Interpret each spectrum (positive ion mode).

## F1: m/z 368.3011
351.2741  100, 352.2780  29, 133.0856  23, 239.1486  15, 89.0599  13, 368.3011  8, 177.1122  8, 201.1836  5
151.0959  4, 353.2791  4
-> Likely formula C18H38O6 ([M+NH4]+, ion C18H42NO6+). Confidence 0.98. RT 5.4 min.
Possible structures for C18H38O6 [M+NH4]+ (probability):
  3,6,9,12,15-Pentaoxatricosan-1-ol, CCCCCCCCOCCOCCOCCOCCOCCO: 0.27
  CCC(C)CCCCOCCOCCOCCOCCOCCO: 0.08
  CC(C)CCCCCOCCOCCOCCOCCOCCO: 0.05
  CCCCC(C)CCOCCOCCOCCOCCOCCO: 0.04
  other: 0.56
Peak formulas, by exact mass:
  m/z 368.3011 precursor
  m/z 351.2741 C18H39O6+ (loss of NH3)
  m/z 239.1486 C10H23O6+
  m/z 201.1836 C12H25O2+
  m/z 177.1122 C8H17O4+
  m/z 151.0959 C6H15O4+
  m/z 133.0856 C6H13O3+
  m/z 89.0599 C4H9O2+

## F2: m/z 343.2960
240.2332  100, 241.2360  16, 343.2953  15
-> Ion formula C19H39N2O3+; adduct and structure open. Confidence 1.00. RT 4.9 min.
Peak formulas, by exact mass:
  m/z 343.2953 precursor
  m/z 240.2332 C15H30NO+

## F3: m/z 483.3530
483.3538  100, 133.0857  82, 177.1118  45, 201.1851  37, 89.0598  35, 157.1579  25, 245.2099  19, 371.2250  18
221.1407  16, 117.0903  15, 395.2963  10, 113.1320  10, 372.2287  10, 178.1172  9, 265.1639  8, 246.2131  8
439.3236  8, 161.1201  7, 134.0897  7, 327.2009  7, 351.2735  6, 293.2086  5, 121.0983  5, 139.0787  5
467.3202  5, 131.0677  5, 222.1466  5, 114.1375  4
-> Likely formula C24H50O9 ([M+H]+, ion C24H51O9+). Confidence 0.97. RT 5.5 min.
Possible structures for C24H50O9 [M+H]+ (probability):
  CCCCCCCCOCCOCCOCCOCCOCCOCCOCCOCCO: 0.27
  other: 0.73
Peak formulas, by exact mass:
  m/z 483.3538 precursor
  m/z 467.3202 C23H47O9+ (loss of CH4)
  m/z 351.2735 C18H39O6+
  m/z 327.2009 C14H31O8+
  m/z 265.1639 C12H25O6+
  m/z 245.2099 C14H29O3+
  m/z 201.1851 C12H25O2+
  m/z 177.1118 C8H17O4+
  m/z 157.1579 C10H21O+
  m/z 133.0857 C6H13O3+
  m/z 117.0903 C6H13O2+
  m/z 113.1320 C8H17+
  m/z 89.0598 C4H9O2+

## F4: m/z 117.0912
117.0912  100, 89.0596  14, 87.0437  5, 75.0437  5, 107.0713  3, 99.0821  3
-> Likely formula C6H12O2 ([M+H]+, ion C6H13O2+). Confidence 0.91. RT 3.6 min.
Possible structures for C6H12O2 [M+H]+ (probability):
  Butyl acetate, CCCCOC(C)=O: 0.25
  3-methyl-3-propyldioxetane, CCCC1(C)COO1: 0.18
  3-butyldioxetane, CCCCC1COO1: 0.07
  other: 0.50
Peak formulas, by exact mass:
  m/z 117.0912 precursor
  m/z 89.0596 C4H9O2+ (loss of C2H4)
  m/z 87.0437 C4H7O2+ (loss of C2H6)
  m/z 75.0437 C3H7O2+ (loss of C3H6)

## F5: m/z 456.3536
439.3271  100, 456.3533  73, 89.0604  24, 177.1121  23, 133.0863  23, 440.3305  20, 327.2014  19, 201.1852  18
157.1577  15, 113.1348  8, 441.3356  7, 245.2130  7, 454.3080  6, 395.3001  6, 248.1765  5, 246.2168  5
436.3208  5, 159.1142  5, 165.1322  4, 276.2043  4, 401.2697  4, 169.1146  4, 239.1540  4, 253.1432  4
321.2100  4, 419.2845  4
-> Likely formula C22H46O8 ([M+NH4]+, ion C22H50NO8+). Likely class: Organooxygen compounds. Confidence 0.95. RT 5.5 min.
Possible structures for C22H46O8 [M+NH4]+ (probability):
  CCCCCCCCOCCOCCOCCOCCOCCOCCOCCO: 0.27
  CCCCC(CC)COCCOCCOCCOCCOCCOCCOCCO: 0.03
  other: 0.70
Peak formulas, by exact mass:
  m/z 456.3533 precursor
  m/z 439.3271 C22H47O8+ (loss of NH3)
  m/z 395.3001 C20H43O7+ (loss of C2H7NO)
  m/z 327.2014 C14H31O8+
  m/z 201.1852 C12H25O2+
  m/z 177.1121 C8H17O4+
  m/z 157.1577 C10H21O+
  m/z 133.0863 C6H13O3+
  m/z 89.0604 C4H9O2+

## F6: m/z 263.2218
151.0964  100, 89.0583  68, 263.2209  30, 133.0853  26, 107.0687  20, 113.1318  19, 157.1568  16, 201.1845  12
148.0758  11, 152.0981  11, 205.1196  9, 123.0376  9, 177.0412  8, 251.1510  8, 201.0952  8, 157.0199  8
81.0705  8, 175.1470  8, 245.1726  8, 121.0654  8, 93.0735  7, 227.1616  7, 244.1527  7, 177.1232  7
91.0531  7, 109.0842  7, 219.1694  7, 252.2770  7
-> Likely formula C14H30O4 ([M+H]+, ion C14H31O4+). Confidence 0.93. RT 5.4 min.
Possible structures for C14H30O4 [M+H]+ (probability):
  2-[2-(2-octoxyethoxy)ethoxy]ethanol, CCCCCCCCOCCOCCOCCO: 0.38
  2-[2-[2-(2-ethylhexoxy)ethoxy]ethoxy]ethanol, CCCCC(CC)COCCOCCOCCO: 0.04
  other: 0.58
Peak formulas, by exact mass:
  m/z 263.2209 precursor
  m/z 201.1845 C12H25O2+ (loss of C2H6O2)
  m/z 175.1470 C13H19+ (loss of CH12O4)
  m/z 151.0964 C6H15O4+
  m/z 113.1318 C8H17+
  m/z 81.0705 C6H9+

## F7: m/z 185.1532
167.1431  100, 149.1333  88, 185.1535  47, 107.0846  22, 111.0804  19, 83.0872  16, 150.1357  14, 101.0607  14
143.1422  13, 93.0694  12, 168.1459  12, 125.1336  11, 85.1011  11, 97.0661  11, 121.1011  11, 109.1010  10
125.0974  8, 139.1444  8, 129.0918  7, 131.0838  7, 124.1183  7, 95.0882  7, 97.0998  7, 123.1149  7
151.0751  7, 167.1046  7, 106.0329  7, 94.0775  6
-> Ion formula C11H21O2+; adduct and structure open. Confidence 1.00. RT 5.7 min.
Peak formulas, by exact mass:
  m/z 185.1535 precursor
  m/z 167.1431 C11H19O+ (loss of H2O)
  m/z 149.1333 C11H17+ (loss of 2 H2O)
  m/z 143.1422 C9H19O+ (loss of C2H2O)
  m/z 129.0918 C7H13O2+ (loss of C4H8)
  m/z 121.1011 C9H13+ (loss of C2H8O2)
  m/z 111.0804 C7H11O+ (loss of C4H10O)
  m/z 109.1010 C8H13+ (loss of C3H8O2)
  m/z 107.0846 C8H11+ (loss of C3H10O2)
  m/z 101.0607 C5H9O2+ (loss of C6H12)
  m/z 93.0694 C7H9+ (loss of C4H12O2)
  m/z 85.1011 C6H13+

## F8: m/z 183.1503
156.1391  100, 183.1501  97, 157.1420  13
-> Ion formula C10H19N2O+; adduct and structure open. Confidence 0.97. RT 3.6 min.
Peak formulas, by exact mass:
  m/z 183.1501 precursor
  m/z 156.1391 C9H18NO+ (loss of HCN)

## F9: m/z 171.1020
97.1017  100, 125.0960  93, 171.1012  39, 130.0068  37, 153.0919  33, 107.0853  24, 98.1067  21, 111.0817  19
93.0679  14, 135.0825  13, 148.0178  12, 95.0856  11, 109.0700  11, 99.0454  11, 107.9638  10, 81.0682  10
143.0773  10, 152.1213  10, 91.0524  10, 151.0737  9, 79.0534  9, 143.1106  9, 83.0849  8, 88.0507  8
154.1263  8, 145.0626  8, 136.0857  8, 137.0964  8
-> Ion formula C9H15O3+; adduct and structure open. Confidence 1.00. RT 3.4 min.
Peak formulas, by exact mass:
  m/z 171.1012 precursor
  m/z 153.0919 C9H13O2+ (loss of H2O)
  m/z 125.0960 C8H13O+ (loss of CH2O2)
  m/z 107.0853 C8H11+ (loss of CH2O2 + H2O)
  m/z 97.1017 C7H13+ (loss of C2H2O3)
  m/z 95.0856 C7H11+ (loss of C2H4O3)
  m/z 83.0849 C6H11+ (loss of C3H4O3)
  m/z 79.0534 C6H7+ (loss of C3H8O3)

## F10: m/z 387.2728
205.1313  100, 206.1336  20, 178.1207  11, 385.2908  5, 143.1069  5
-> Ion formula C20H36N4NaO2+; adduct and structure open. Confidence 0.98. RT 3.5 min.
Peak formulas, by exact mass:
  m/z 205.1313 C10H18N2NaO+
  m/z 178.1207 C9H17NNaO+
  m/z 143.1069 C8H15O2+

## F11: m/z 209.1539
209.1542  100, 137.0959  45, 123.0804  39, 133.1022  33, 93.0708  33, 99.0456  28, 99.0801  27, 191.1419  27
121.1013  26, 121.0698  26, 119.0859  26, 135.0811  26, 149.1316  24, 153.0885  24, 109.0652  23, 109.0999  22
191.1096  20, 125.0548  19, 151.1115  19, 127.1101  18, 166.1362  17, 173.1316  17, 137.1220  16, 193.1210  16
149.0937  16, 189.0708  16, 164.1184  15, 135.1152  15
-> Ion formula C13H21O2+; adduct and structure open. Confidence 1.00. RT 3.2 min.
Peak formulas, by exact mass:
  m/z 209.1542 precursor
  m/z 191.1419 C13H19O+ (loss of H2O)
  m/z 173.1316 C13H17+ (loss of 2 H2O)
  m/z 151.1115 C10H15O+ (loss of C3H6O)
  m/z 149.1316 C11H17+ (loss of C2H4O2)
  m/z 137.0959 C9H13O+ (loss of C4H8O)
  m/z 135.0811 C9H11O+ (loss of C4H10O)
  m/z 133.1022 C10H13+ (loss of C3H8O2)
  m/z 123.0804 C8H11O+ (loss of C5H10O)
  m/z 121.1013 C9H13+ (loss of C4H8O2)
  m/z 119.0859 C9H11+ (loss of C4H10O2)
  m/z 109.0652 C7H9O+
  m/z 99.0801 C6H11O+
  m/z 93.0708 C7H9+

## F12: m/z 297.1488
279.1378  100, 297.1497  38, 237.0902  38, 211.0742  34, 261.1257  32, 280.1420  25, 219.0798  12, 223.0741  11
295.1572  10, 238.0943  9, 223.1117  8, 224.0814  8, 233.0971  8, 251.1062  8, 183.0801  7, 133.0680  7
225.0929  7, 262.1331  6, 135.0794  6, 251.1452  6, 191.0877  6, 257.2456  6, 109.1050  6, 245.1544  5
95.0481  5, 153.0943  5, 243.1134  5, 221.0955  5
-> Ion formula C19H21O3+; adduct and structure open. Confidence 1.00. RT 3.2 min.
Peak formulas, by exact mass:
  m/z 297.1497 precursor
  m/z 279.1378 C19H19O2+ (loss of H2O)
  m/z 261.1257 C19H17O+ (loss of 2 H2O)
  m/z 251.1062 C17H15O2+ (loss of C2H6O)
  m/z 237.0902 C16H13O2+ (loss of C3H8O)
  m/z 233.0971 C17H13O+ (loss of C2H8O2)
  m/z 223.1117 C16H15O+ (loss of C3H6O2)
  m/z 223.0741 C15H11O2+ (loss of C4H10O)
  m/z 221.0955 C16H13O+ (loss of C3H8O2)
  m/z 219.0798 C16H11O+ (loss of C3H10O2)
  m/z 211.0742 C14H11O2+ (loss of C5H10O)
  m/z 183.0801 C13H11O+
  m/z 95.0481 C6H7O+

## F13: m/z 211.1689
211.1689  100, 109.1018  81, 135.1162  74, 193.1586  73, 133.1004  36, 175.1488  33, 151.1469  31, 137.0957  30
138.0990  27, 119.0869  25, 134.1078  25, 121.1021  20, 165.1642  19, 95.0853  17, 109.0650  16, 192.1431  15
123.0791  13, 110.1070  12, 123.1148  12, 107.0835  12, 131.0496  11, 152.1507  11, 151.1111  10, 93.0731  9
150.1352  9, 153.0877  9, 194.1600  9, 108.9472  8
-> Likely formula C13H22O2 ([M+H]+, ion C13H23O2+). Confidence 0.91. RT 3.9 min.
Peak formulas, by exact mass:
  m/z 211.1689 precursor
  m/z 193.1586 C13H21O+ (loss of H2O)
  m/z 175.1488 C13H19+ (loss of 2 H2O)
  m/z 165.1642 C12H21+ (loss of CH2O2)
  m/z 151.1111 C10H15O+ (loss of C3H8O)
  m/z 137.0957 C9H13O+ (loss of C4H10O)
  m/z 135.1162 C10H15+ (loss of C3H8O2)
  m/z 133.1004 C10H13+ (loss of C3H10O2)
  m/z 121.1021 C9H13+ (loss of C4H10O2)
  m/z 109.1018 C8H13+
  m/z 109.0650 C7H9O+
  m/z 95.0853 C7H11+

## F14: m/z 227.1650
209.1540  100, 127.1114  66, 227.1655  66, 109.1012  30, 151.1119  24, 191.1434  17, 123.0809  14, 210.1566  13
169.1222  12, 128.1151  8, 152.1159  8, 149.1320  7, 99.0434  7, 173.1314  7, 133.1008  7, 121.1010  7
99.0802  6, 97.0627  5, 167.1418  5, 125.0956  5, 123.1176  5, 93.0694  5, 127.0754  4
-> Ion formula C13H23O3+; adduct and structure open. Confidence 1.00. RT 3.2 min.
Peak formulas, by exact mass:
  m/z 227.1655 precursor
  m/z 209.1540 C13H21O2+ (loss of H2O)
  m/z 191.1434 C13H19O+ (loss of 2 H2O)
  m/z 173.1314 C13H17+ (loss of 3 H2O)
  m/z 169.1222 C10H17O2+ (loss of C3H6O)
  m/z 151.1119 C10H15O+ (loss of C3H8O2)
  m/z 149.1320 C11H17+ (loss of C2H6O3)
  m/z 133.1008 C10H13+ (loss of C3H10O3)
  m/z 127.1114 C8H15O+
  m/z 127.0754 C7H11O2+
  m/z 125.0956 C8H13O+
  m/z 123.1176 C9H15+
  m/z 123.0809 C8H11O+
  m/z 121.1010 C9H13+
  m/z 109.1012 C8H13+
  m/z 99.0802 C6H11O+
  m/z 99.0434 C5H7O2+
  m/z 93.0694 C7H9+

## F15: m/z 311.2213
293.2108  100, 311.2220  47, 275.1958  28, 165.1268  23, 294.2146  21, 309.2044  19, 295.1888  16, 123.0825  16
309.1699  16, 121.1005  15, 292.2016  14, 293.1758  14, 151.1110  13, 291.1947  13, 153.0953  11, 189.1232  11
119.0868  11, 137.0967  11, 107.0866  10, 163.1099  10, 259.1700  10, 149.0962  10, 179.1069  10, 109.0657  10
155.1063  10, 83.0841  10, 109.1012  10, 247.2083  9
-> Ion formula C18H31O4+; adduct and structure open. Confidence 0.91. RT 4.7 min.
Peak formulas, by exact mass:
  m/z 311.2220 precursor
  m/z 295.1888 C17H27O4+ (loss of CH4)
  m/z 293.2108 C18H29O3+ (loss of H2O)
  m/z 292.2016 C18H28O3+•
  m/z 259.1700 C17H23O2+ (loss of CH8O2)
  m/z 179.1069 C11H15O2+
  m/z 165.1268 C11H17O+
  m/z 155.1063 C9H15O2+
  m/z 151.1110 C10H15O+
  m/z 149.0962 C10H13O+
  m/z 137.0967 C9H13O+
  m/z 121.1005 C9H13+
  m/z 109.1012 C8H13+
  m/z 109.0657 C7H9O+

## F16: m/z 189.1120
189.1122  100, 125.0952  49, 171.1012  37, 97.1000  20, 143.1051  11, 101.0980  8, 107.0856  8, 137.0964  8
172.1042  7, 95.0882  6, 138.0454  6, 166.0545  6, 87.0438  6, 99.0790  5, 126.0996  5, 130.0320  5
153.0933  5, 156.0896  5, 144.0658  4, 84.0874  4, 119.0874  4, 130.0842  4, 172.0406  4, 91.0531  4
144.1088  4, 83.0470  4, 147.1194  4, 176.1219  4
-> Ion formula C9H17O4+; adduct and structure open. Confidence 1.00. RT 3.2 min.
Peak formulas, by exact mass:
  m/z 189.1122 precursor
  m/z 171.1012 C9H15O3+ (loss of H2O)
  m/z 125.0952 C8H13O+ (loss of CH2O2 + H2O)
  m/z 107.0856 C8H11+ (loss of CH6O4)
  m/z 87.0438 C4H7O2+

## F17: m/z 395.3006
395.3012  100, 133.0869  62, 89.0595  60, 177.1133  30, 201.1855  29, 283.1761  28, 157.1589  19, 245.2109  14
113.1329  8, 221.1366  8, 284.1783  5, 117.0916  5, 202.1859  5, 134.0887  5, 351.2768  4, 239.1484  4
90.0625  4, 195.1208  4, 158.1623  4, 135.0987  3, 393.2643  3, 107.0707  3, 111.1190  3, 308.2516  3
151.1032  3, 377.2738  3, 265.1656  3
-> Likely formula C20H42O7 ([M+H]+, ion C20H43O7+). Likely class: Organooxygen compounds. Confidence 0.99. RT 5.5 min.
Possible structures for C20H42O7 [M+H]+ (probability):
  CCCCCCCCOCCOCCOCCOCCOCCOCCO: 0.27
  other: 0.73
Peak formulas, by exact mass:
  m/z 395.3012 precursor
  m/z 283.1761 C12H27O7+
  m/z 265.1656 C12H25O6+
  m/z 245.2109 C14H29O3+
  m/z 239.1484 C10H23O6+
  m/z 201.1855 C12H25O2+
  m/z 177.1133 C8H17O4+
  m/z 157.1589 C10H21O+
  m/z 133.0869 C6H13O3+
  m/z 117.0916 C6H13O2+
  m/z 113.1329 C8H17+
  m/z 107.0707 C4H11O3+
  m/z 89.0595 C4H9O2+

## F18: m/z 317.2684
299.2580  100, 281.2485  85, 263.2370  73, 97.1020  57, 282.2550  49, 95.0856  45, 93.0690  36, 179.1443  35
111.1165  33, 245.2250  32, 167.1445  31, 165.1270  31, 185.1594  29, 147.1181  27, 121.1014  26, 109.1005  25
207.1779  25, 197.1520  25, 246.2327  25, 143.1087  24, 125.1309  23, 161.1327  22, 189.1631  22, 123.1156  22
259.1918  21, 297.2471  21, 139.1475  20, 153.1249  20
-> Likely formula C18H36O4 ([M+H]+, ion C18H37O4+). Confidence 1.00. RT 5.8 min.
Possible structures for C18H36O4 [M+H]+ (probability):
  9,10-Dihydroxystearic acid, CCCCCCCCC(O)C(O)CCCCCCCC(=O)O: 0.16
  11,18-dihydroxyoctadecanoic acid, O=C(O)CCCCCCCCCC(O)CCCCCCCO: 0.07
  9,18-dihydroxyoctadecanoic acid, O=C(O)CCCCCCCC(O)CCCCCCCCCO: 0.06
  10,18-dihydroxyoctadecanoic acid, O=C(O)CCCCCCCCC(O)CCCCCCCCO: 0.05
  9,12-dihydroxy stearic acid, CCCCCCC(O)CCC(O)CCCCCCCC(=O)O: 0.03
  other: 0.63
Peak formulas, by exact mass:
  m/z 299.2580 C18H35O3+ (loss of H2O)
  m/z 281.2485 C18H33O2+ (loss of 2 H2O)
  m/z 263.2370 C18H31O+ (loss of 3 H2O)
  m/z 259.1918 C14H27O4+ (loss of C4H10)
  m/z 246.2327 C18H30+•
  m/z 245.2250 C18H29+ (loss of H8O4)
  m/z 165.1270 C11H17O+
  m/z 161.1327 C12H17+
  m/z 139.1475 C10H19+
  m/z 121.1014 C9H13+
  m/z 111.1165 C8H15+
  m/z 109.1005 C8H13+
  m/z 97.1020 C7H13+
  m/z 95.0856 C7H11+
  m/z 93.0690 C7H9+

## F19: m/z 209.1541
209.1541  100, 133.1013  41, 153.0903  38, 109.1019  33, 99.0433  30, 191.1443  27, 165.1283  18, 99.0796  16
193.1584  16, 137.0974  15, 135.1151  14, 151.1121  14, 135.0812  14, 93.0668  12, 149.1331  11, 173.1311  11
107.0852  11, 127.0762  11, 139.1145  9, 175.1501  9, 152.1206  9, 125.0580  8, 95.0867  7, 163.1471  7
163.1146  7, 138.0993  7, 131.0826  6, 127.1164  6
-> Ion formula C13H21O2+; adduct and structure open. Confidence 1.00. RT 3.8 min.
Peak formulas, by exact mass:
  m/z 209.1541 precursor
  m/z 191.1443 C13H19O+ (loss of H2O)
  m/z 165.1283 C11H17O+ (loss of C2H4O)
  m/z 163.1471 C12H19+ (loss of CH2O2)
  m/z 153.0903 C9H13O2+ (loss of C4H8)
  m/z 151.1121 C10H15O+ (loss of C3H6O)
  m/z 149.1331 C11H17+ (loss of C2H4O2)
  m/z 135.0812 C9H11O+ (loss of C4H10O)
  m/z 133.1013 C10H13+ (loss of C3H8O2)
  m/z 127.0762 C7H11O2+ (loss of C6H10)
  m/z 109.1019 C8H13+
  m/z 107.0852 C8H11+
  m/z 99.0796 C6H11O+
  m/z 99.0433 C5H7O2+

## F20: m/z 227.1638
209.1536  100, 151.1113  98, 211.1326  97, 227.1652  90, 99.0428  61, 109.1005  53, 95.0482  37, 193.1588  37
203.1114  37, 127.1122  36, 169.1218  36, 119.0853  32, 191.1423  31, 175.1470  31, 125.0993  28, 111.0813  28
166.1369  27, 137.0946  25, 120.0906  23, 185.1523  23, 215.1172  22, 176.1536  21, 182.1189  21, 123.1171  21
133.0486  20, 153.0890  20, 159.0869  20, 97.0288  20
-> Ion formula C13H23O3+; adduct and structure open. Confidence 0.99. RT 4.7 min.
Peak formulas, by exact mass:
  m/z 227.1652 precursor
  m/z 211.1326 C12H19O3+ (loss of CH4)
  m/z 209.1536 C13H21O2+ (loss of H2O)
  m/z 191.1423 C13H19O+ (loss of 2 H2O)
  m/z 169.1218 C10H17O2+ (loss of C3H6O)
  m/z 151.1113 C10H15O+ (loss of C3H8O2)
  m/z 127.1122 C8H15O+
  m/z 123.1171 C9H15+
  m/z 119.0853 C9H11+
  m/z 111.0813 C7H11O+
  m/z 109.1005 C8H13+
  m/z 97.0288 C5H5O2+
  m/z 95.0482 C6H7O+

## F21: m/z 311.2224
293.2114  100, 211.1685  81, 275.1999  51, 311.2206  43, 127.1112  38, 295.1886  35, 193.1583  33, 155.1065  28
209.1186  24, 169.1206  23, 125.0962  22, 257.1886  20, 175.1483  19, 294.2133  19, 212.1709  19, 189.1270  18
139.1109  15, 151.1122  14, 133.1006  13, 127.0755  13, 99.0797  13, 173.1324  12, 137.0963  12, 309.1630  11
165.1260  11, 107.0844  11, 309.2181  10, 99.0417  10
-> Ion formula C18H31O4+; adduct and structure open. Confidence 0.99. RT 4.1 min.
Peak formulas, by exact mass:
  m/z 295.1886 C17H27O4+ (loss of CH4)
  m/z 293.2114 C18H29O3+ (loss of H2O)
  m/z 275.1999 C18H27O2+ (loss of 2 H2O)
  m/z 257.1886 C18H25O+ (loss of 3 H2O)
  m/z 211.1685 C13H23O2+
  m/z 209.1186 C12H17O3+
  m/z 193.1583 C13H21O+
  m/z 175.1483 C13H19+
  m/z 155.1065 C9H15O2+
  m/z 151.1122 C10H15O+
  m/z 139.1109 C9H15O+
  m/z 137.0963 C9H13O+
  m/z 133.1006 C10H13+
  m/z 127.1112 C8H15O+
  m/z 127.0755 C7H11O2+
  m/z 125.0962 C8H13O+
  m/z 99.0797 C6H11O+

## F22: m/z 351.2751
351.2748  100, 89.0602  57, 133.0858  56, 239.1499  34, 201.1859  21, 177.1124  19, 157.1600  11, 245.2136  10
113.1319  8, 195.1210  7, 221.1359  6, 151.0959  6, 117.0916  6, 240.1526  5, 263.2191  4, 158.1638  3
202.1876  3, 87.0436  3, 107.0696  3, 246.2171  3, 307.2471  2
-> Likely formula C18H38O6 ([M+H]+, ion C18H39O6+). Likely class: Organooxygen compounds. Confidence 0.99. RT 5.4 min.
Possible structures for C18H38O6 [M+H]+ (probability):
  3,6,9,12,15-Pentaoxatricosan-1-ol, CCCCCCCCOCCOCCOCCOCCOCCO: 0.27
  other: 0.73
Peak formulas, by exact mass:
  m/z 351.2748 precursor
  m/z 307.2471 C16H35O5+ (loss of C2H4O)
  m/z 239.1499 C10H23O6+
  m/z 201.1859 C12H25O2+
  m/z 177.1124 C8H17O4+
  m/z 151.0959 C6H15O4+
  m/z 133.0858 C6H13O3+
  m/z 117.0916 C6H13O2+
  m/z 113.1319 C8H17+
  m/z 107.0696 C4H11O3+
  m/z 89.0602 C4H9O2+
  m/z 87.0436 C4H7O2+

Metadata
Listed for the study as a whole: Homo sapiens, environmental samples
MS platform: maXis
Preparation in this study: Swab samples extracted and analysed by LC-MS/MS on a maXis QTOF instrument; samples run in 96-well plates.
Run details: material: house floor surface
Study: Amazon skin and environmental samples
Repository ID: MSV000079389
